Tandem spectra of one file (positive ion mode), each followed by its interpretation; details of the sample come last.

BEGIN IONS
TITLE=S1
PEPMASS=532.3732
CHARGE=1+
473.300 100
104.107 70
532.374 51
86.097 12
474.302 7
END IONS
LPC O-18:0, C26H56NO6P, [M+Na]+ (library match). (ether lysophosphatidylcholine).

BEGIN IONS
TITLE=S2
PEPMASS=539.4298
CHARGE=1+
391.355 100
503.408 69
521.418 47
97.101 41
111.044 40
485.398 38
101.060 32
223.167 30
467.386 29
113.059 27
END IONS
Assigned ions: 503.408 C32H55O4+, 391.355 C26H47O2+. Best formula C32H58O6 as [M+H]+; not identified further.

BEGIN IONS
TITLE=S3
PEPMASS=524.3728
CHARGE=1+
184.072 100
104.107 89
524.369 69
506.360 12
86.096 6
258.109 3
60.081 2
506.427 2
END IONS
Main product ions: 506.360 C26H53NO6P+, 184.072 C5H15NO4P+, 104.107 C5H14NO+. LPC 18:0, C26H54NO7P, [M+H]+; lysophosphatidylcholine by its class-specific fragments.

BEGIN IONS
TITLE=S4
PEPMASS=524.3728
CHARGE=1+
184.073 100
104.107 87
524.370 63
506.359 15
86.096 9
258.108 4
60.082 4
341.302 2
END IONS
Fragments: 506.359 C26H53NO6P+, 184.073 C5H15NO4P+, 104.107 C5H14NO+, 86.096 C5H12N+. [M+H]+ of LPC 18:0, C26H54NO7P (rule-based lipid annotation).

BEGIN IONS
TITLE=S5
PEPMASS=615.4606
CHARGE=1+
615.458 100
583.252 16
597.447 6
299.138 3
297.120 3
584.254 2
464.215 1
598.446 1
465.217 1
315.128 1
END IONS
No confident match or formula.

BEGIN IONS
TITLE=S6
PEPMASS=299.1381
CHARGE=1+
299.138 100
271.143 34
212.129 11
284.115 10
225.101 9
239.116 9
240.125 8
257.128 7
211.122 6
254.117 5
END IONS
Peaks explained: 271.143 C16H19N2O2+, 239.116 C15H15N2O+, 225.101 C14H13N2O+. Level 4: C17H19N2O3+.

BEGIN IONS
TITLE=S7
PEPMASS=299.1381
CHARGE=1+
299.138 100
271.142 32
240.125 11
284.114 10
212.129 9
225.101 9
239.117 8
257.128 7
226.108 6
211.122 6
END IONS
The ion is best explained as C17H19N2O3+.

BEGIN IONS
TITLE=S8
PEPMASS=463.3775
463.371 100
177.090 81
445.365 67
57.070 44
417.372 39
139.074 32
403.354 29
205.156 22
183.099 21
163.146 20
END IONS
Unassigned.

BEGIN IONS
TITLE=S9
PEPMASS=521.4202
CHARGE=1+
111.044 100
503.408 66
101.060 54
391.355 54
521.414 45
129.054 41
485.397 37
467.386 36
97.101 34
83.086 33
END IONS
Formula only (level 4): ion C32H57O5+; adduct uncertain.

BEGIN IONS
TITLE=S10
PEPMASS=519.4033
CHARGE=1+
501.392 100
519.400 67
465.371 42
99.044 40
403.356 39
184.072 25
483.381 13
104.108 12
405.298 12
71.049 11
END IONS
The ion is C32H55O5+.

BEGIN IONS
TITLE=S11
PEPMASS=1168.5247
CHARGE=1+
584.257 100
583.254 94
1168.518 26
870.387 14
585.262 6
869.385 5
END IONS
Not annotated.

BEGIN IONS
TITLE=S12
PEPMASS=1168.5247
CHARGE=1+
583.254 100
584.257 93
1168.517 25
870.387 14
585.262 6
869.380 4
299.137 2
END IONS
No annotation.

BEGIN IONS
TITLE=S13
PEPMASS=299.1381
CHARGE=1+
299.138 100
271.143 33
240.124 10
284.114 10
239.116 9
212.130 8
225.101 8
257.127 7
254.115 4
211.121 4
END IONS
Main product ions: 271.143 C16H19N2O2+, 239.116 C15H15N2O+. Precursor ion composition C17H19N2O3+; no structure assigned.

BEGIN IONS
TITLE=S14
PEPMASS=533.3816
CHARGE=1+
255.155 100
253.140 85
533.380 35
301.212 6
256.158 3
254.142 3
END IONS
No annotation.

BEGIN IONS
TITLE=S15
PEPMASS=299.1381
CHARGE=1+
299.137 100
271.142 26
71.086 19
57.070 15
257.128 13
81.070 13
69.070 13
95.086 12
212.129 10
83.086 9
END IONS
Level 4: C17H19N2O3+.

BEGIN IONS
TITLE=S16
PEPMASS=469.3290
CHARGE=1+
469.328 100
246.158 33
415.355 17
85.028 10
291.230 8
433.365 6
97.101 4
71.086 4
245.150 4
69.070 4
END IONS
The ion is C28H46NaO4+. This ion alone may not settle the call.

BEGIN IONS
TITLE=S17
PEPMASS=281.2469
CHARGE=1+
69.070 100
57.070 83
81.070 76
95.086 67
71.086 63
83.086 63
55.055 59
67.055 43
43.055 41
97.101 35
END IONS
Putatively 9,10-Dihydroxystearic acid (C18H36O4, [M+H-2H2O]+): CCCCCCCCC(O)C(O)CCCCCCCC(=O)O Chain, branch and double-bond positions are not determined. Compound class: Fatty Acyls.

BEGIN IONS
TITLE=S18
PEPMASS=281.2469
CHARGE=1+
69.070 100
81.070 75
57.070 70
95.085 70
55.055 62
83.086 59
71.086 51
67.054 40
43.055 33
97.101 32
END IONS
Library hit: 9,10-Dihydroxystearic acid; C18H36O4; [M+H-2H2O]+; CCCCCCCCC(O)C(O)CCCCCCCC(=O)O. Lipid shorthand: FA 18:0;O2. Chain isomers are possible. Class: Lipids and lipid-like molecules > Fatty Acyls.

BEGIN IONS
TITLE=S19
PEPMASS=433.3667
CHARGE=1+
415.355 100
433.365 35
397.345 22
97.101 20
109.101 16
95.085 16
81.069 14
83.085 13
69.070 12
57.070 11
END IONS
The ion is C28H49O3+.

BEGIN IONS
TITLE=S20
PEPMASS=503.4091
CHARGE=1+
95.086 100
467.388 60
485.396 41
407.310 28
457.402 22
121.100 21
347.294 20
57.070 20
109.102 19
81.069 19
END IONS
Not annotated.

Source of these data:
Organism or sample type: Homo sapiens
Acquired on: 6545 Q-TOF LC/MS
Title: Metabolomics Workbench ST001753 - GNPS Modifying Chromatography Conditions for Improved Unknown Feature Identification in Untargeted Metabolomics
